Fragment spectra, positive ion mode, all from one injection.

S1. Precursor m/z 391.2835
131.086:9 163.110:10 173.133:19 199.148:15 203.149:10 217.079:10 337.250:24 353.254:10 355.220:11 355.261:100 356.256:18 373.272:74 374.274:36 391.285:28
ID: Ion formula C24H39O4+; adduct and structure open. Likely class: Steroids and steroid derivatives. Confidence 1.00. tR 351 s.
Structure candidates, most likely first: 0.22 3a,7k-chenodeoxy-cholic-acid, CC(CCC(=O)O)C1CCC2C3C(=O)CC4CC(O)CCC4(C)C3CCC12C as [M+H]+ | 0.03 Muricholic acid, CC(CCC(=O)O)C1CCC2C3C(O)C(O)C4CC(O)CCC4(C)C3CCC12C as [M+H-H2O]+ | 0.03 CC(CCC(=O)O)C1CCC2C3CC(=O)C4CC(O)CCC4(C)C3CCC12C as [M+H]+ | 0.72 other
Peak formulas, by exact mass: 391.285 precursor | 373.272 C24H37O3+ (H2O lost) | 355.261 C24H35O2+ (2 H2O lost) | 199.148 C15H19+ | 131.086 C10H11+

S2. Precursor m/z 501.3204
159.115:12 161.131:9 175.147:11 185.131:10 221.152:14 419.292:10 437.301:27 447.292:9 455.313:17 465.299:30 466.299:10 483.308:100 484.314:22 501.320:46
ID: Ion formula C30H45O6+; adduct and structure open. Confidence 1.00. tR 352 s.
Peak formulas, by exact mass: 501.320 precursor | 483.308 C30H43O5+ (H2O lost) | 465.299 C30H41O4+ (2 H2O lost) | 455.313 C29H43O4+ (CH2O2 lost) | 221.152 C14H21O2+ | 185.131 C14H17+ | 175.147 C13H19+ | 161.131 C12H17+ | 159.115 C12H15+

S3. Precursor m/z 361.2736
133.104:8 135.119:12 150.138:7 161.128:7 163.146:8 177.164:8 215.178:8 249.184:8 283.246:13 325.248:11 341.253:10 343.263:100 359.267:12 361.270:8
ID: Ion formula C23H37O3+; adduct and structure open. Confidence 0.99. tR 354 s.
Peak formulas, by exact mass: 343.263 C23H35O2+ (H2O lost) | 249.184 C16H25O2+ | 215.178 C16H23+

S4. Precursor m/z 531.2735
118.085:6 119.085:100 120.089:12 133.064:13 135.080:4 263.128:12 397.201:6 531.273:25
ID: Unknown. tR 366 s.

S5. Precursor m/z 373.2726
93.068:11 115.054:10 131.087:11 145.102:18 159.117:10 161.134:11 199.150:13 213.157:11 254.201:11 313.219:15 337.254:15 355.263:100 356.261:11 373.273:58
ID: Ion formula C24H37O3+; adduct and structure open. Likely class: Steroids and steroid derivatives. Confidence 0.99. tR 371 s.
Peak formulas, by exact mass: 373.273 precursor | 355.263 C24H35O2+ (H2O lost) | 254.201 C19H26+• | 159.117 C12H15+ | 115.054 C9H7+

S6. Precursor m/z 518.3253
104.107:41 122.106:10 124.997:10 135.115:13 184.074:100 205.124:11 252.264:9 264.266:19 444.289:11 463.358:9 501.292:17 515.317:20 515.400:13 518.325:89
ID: [M+H]+ of LPC 18:3, C26H48NO7P (rule-based lipid annotation). tR 393 s.
Peak formulas, by exact mass: 518.325 precursor | 184.074 C5H15NO4P+ | 135.115 C10H15+ | 104.107 C5H14NO+

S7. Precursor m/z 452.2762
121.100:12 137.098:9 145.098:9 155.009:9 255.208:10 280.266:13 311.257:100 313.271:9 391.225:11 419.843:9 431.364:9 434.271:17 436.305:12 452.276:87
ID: lysophosphatidylethanolamine; LPE 16:1; C21H42NO7P; [M+H]+. tR 396 s.
Peak formulas, by exact mass: 452.276 precursor | 311.257 C19H35O3+ | 121.100 C9H13+

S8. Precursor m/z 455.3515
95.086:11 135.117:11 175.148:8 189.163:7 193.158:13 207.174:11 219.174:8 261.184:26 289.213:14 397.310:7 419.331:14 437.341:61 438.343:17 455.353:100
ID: Ion formula C30H47O3+; adduct and structure open. Likely class: Prenol lipids. Confidence 1.00. tR 406 s.
Peak formulas, by exact mass: 455.353 precursor | 437.341 C30H45O2+ (H2O lost) | 419.331 C30H43O+ (2 H2O lost) | 397.310 C27H41O2+ (C3H6O lost) | 261.184 C17H25O2+ | 219.174 C15H23O+ | 207.174 C14H23O+ | 193.158 C13H21O+ | 189.163 C14H21+ | 175.148 C13H19+ | 135.117 C10H15+ | 95.086 C7H11+

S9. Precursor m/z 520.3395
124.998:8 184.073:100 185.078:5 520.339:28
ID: Lipid: LPC 18:2 (C26H50NO7P, [M+H]+). The chain is known only by its carbons and double bonds. tR 411 s.
Peak formulas, by exact mass: 184.073 C5H15NO4P+

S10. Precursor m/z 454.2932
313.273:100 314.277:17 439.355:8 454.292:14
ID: LPE 16:0, C21H44NO7P, [M+H]+; lysophosphatidylethanolamine by its class-specific fragments. tR 423 s.
Peak formulas, by exact mass: 454.292 precursor | 313.273 C19H37O3+

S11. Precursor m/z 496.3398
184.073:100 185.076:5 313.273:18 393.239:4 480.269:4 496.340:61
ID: Ion formula C24H51NO7P+; adduct and structure open. Likely class: Glycerophospholipids. Confidence 1.00. tR 425 s.
Peak formulas, by exact mass: 496.340 precursor | 393.239 C19H38O6P+ | 313.273 C19H37O3+ | 184.073 C5H15NO4P+

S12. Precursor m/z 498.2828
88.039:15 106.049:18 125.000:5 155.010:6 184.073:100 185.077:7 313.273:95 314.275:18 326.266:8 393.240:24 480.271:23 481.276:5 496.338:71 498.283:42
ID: [M+H]+ of LPS 16:0, C22H44NO9P. Confidence 0.91. tR 427 s.
Peak formulas, by exact mass: 498.283 precursor | 480.271 C22H43NO8P+ (H2O lost) | 393.240 C19H38O6P+ | 313.273 C19H37O3+ | 184.073 C5H15NO4P+ | 155.010 C3H8O5P+ | 125.000 C2H6O4P+ | 106.049 C3H8NO3+ | 88.039 C3H6NO2+

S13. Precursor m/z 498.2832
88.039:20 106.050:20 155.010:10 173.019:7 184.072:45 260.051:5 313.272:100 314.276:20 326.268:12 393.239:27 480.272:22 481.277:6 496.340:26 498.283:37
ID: [M+H]+ of LPS 16:0, C22H44NO9P. Confidence 0.91. tR 428 s.
Peak formulas, by exact mass: 498.283 precursor | 480.272 C22H43NO8P+ (H2O lost) | 393.239 C19H38O6P+ | 326.268 C19H36NO3+ | 313.272 C19H37O3+ | 184.072 C5H15NO4P+ | 155.010 C3H8O5P+ | 106.050 C3H8NO3+ | 88.039 C3H6NO2+

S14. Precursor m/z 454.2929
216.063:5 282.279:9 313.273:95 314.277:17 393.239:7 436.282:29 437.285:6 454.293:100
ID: Fragments are those of a lysophosphatidylethanolamine. Mass fits LPE 16:0, C21H44NO7P, as [M+H]+. tR 430 s.
Peak formulas, by exact mass: 454.293 precursor | 436.282 C21H43NO6P+ (H2O lost) | 393.239 C19H38O6P+ (C2H7NO lost) | 313.273 C19H37O3+ | 282.279 C18H36NO+ | 216.063 C5H15NO6P+

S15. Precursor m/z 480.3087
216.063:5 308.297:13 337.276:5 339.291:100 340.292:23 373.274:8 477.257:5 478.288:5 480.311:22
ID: Lipid: LPE 18:1 (C23H46NO7P, [M+H]+). The chain is known only by its carbons and double bonds. tR 436 s.
Peak formulas, by exact mass: 480.311 precursor | 216.063 C5H15NO6P+

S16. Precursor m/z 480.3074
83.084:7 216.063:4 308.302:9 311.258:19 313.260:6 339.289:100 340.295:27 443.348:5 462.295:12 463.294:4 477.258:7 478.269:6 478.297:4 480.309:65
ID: Lipid: LPE 18:1 (C23H46NO7P, [M+H]+). tR 443 s.
Peak formulas, by exact mass: 480.309 precursor | 462.295 C23H45NO6P+ (H2O lost) | 339.289 C21H39O3+ | 311.258 C19H35O3+ | 216.063 C5H15NO6P+

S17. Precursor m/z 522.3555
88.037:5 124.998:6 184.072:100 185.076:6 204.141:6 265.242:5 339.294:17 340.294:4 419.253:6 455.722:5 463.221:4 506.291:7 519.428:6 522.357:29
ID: Ion formula C26H53NO7P+; adduct and structure open. Likely class: Glycerophospholipids. Confidence 0.98. tR 444 s.
Peak formulas, by exact mass: 522.357 precursor | 419.253 C21H40O6P+ | 184.072 C5H15NO4P+

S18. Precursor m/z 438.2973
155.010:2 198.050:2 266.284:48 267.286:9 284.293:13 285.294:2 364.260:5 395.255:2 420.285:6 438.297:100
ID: Tentative: LPE O-16:1 (C21H44NO6P, [M+H]+). Double-bond position and branching are not determined. tR 446 s.
Peak formulas, by exact mass: 438.297 precursor | 420.285 C21H43NO5P+ (H2O lost) | 364.260 C18H39NO4P+ (C3H6O2 lost) | 284.293 C18H38NO+ | 266.284 C18H36N+ | 155.010 C3H8O5P+

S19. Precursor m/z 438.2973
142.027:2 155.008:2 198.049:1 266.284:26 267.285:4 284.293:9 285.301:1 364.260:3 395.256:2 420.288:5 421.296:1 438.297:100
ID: [M+H]+ of LPE O-16:1, C21H44NO6P. Confidence 0.91. tR 446 s.
Peak formulas, by exact mass: 438.297 precursor | 395.256 C19H40O6P+ (C2H5N lost) | 364.260 C18H39NO4P+ (C3H6O2 lost) | 284.293 C18H38NO+ | 266.284 C18H36N+

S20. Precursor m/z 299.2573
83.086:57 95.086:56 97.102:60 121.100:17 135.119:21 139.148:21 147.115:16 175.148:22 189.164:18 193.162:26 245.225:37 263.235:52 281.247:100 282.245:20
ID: Ion formula C18H35O3+; adduct and structure open. Likely class: Fatty Acyls. Confidence 1.00. tR 447 s.
Structure candidates for C18H34O3 [M+H]+, most likely first: 0.26 FA 18:1+1O, CCCCCCCCC1OC1CCCCCCCC(=O)O | 0.04 12-Oxooctadecanoic acid, CCCCCCC(=O)CCCCCCCCCCC(=O)O | 0.70 other
Peak formulas, by exact mass: 281.247 C18H33O2+ (H2O lost) | 263.235 C18H31O+ (2 H2O lost) | 245.225 C18H29+ (3 H2O lost) | 139.148 C10H19+ | 121.100 C9H13+ | 97.102 C7H13+ | 95.086 C7H11+ | 83.086 C6H11+

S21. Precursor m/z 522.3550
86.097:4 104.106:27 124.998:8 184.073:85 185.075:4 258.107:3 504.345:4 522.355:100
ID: lysophosphatidylcholine; LPC 18:1; C26H52NO7P; [M+H]+. The chain is known only by its carbons and double bonds. tR 448 s.
Peak formulas, by exact mass: 522.355 precursor | 504.345 C26H51NO6P+ (H2O lost) | 184.073 C5H15NO4P+ | 104.106 C5H14NO+ | 86.097 C5H12N+

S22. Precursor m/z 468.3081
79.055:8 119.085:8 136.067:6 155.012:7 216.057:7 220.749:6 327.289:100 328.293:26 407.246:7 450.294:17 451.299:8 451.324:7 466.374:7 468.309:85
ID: Ion formula C22H47NO7P+; adduct and structure open. Confidence 1.00. tR 449 s.
Peak formulas, by exact mass: 468.309 precursor | 327.289 C20H39O3+ | 119.085 C9H11+

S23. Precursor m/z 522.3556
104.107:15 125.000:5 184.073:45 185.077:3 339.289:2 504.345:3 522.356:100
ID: Fragments are those of a lysophosphatidylcholine. Mass fits LPC 18:1, C26H52NO7P, as [M+H]+. tR 450 s.
Peak formulas, by exact mass: 522.356 precursor | 504.345 C26H51NO6P+ (H2O lost) | 339.289 C21H39O3+ | 184.073 C5H15NO4P+ | 125.000 C2H6O4P+ | 104.107 C5H14NO+

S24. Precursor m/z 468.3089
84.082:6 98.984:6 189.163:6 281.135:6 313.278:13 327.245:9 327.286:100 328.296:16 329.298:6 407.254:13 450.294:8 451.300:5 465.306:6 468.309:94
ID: Fragments are those of a lysophosphatidylethanolamine. Mass fits LPE 17:0, C22H46NO7P, as [M+H]+. tR 450 s.
Peak formulas, by exact mass: 468.309 precursor | 407.254 C20H40O6P+ (C2H7NO lost) | 189.163 C14H21+ | 98.984 H4O4P+

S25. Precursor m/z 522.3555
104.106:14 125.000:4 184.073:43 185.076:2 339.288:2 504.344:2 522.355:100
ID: lysophosphatidylcholine; LPC 18:1; C26H52NO7P; [M+H]+. tR 451 s.
Peak formulas, by exact mass: 522.355 precursor | 504.344 C26H51NO6P+ (H2O lost) | 339.288 C21H39O3+ | 184.073 C5H15NO4P+ | 125.000 C2H6O4P+ | 104.106 C5H14NO+

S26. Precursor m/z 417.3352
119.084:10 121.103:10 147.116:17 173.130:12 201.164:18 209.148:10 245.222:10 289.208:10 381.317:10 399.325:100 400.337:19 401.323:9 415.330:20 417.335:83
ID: Ion formula C27H45O3+; adduct and structure open. Likely class: Steroids and steroid derivatives. Confidence 1.00. tR 463 s.
Peak formulas, by exact mass: 417.335 precursor | 399.325 C27H43O2+ (H2O lost) | 201.164 C15H21+ | 147.116 C11H15+

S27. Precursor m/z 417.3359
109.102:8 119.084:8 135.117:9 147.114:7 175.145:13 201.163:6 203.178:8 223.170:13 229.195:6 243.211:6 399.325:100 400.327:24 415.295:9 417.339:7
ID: Ion formula C27H45O3+; adduct and structure open. Likely class: Steroids and steroid derivatives. Confidence 1.00. tR 465 s.
Structure candidates for C27H44O3 [M+H]+, most likely first: 0.25 Tacalcitol, C=C1C(=CC=C2CCCC3(C)C2CCC3C(C)CCC(O)C(C)C)CC(O)CC1O | 0.12 3-hydroxy-5-cholestenoic acid, CC(CCCC(C)C1CCC2C3CC=C4CC(O)CCC4(C)C3CCC12C)C(=O)O | 0.63 other
Peak formulas, by exact mass: 417.339 precursor | 399.325 C27H43O2+ (H2O lost) | 229.195 C17H25+ | 201.163 C15H21+ | 119.084 C9H11+ | 109.102 C8H13+

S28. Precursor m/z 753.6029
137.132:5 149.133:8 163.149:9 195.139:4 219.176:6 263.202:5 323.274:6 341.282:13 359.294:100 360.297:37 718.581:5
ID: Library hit: Lithocholic acid; C24H40O3; [2M+H]+; CC(CCC(=O)O)C1CCC2C3CCC4CC(O)CCC4(C)C3CCC12C. tR 467 s.
Peak formulas, by exact mass: 359.294 C24H39O2+ | 341.282 C24H37O+ | 323.274 C24H35+ | 149.133 C11H17+ | 137.132 C10H17+

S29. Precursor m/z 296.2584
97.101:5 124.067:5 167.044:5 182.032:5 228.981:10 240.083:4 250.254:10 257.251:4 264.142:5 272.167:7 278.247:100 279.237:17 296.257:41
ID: Ion formula C18H34NO2+; adduct and structure open. Confidence 0.99. tR 469 s.
Peak formulas, by exact mass: 296.257 precursor | 278.247 C18H32NO+ (H2O lost) | 97.101 C7H13+

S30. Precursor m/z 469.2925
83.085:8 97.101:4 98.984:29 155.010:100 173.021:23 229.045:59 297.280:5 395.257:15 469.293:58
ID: [M+H]+ of LPG O-16:1, C22H45O8P. Confidence 0.92. tR 471 s.
Peak formulas, by exact mass: 469.293 precursor | 173.021 C3H10O6P+ | 155.010 C3H8O5P+ | 98.984 H4O4P+ | 97.101 C7H13+ | 83.085 C6H11+

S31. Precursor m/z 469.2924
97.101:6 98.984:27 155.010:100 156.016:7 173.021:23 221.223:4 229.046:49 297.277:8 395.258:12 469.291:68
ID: [M+H]+ of LPG O-16:1, C22H45O8P. Confidence 0.93. tR 472 s.
Peak formulas, by exact mass: 469.291 precursor | 229.046 C6H14O7P+ | 173.021 C3H10O6P+ | 155.010 C3H8O5P+ | 98.984 H4O4P+ | 97.101 C7H13+

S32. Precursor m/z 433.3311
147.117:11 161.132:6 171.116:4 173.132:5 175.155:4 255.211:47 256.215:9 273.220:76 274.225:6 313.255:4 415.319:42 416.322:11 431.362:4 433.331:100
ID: Ion C27H45O4+, likely [M+H]+ of C27H44O4; structure open. Confidence 0.94. tR 473 s.
Peak formulas, by exact mass: 433.331 precursor | 415.319 C27H43O3+ (H2O lost) | 273.220 C19H29O+ | 255.211 C19H27+ | 173.132 C13H17+ | 171.116 C13H15+ | 161.132 C12H17+ | 147.117 C11H15+

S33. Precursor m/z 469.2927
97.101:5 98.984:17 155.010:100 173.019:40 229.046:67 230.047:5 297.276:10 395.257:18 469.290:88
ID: [M+H]+ of LPG O-16:1, C22H45O8P. Confidence 0.94. tR 474 s.
Peak formulas, by exact mass: 469.290 precursor | 229.046 C6H14O7P+ | 155.010 C3H8O5P+ | 98.984 H4O4P+ | 97.101 C7H13+

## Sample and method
Organism or sample type: Mus musculus
MS platform: Bruker impact HD (Q-TOF)
Time: embryonic day 17.5
Material: feces
Project: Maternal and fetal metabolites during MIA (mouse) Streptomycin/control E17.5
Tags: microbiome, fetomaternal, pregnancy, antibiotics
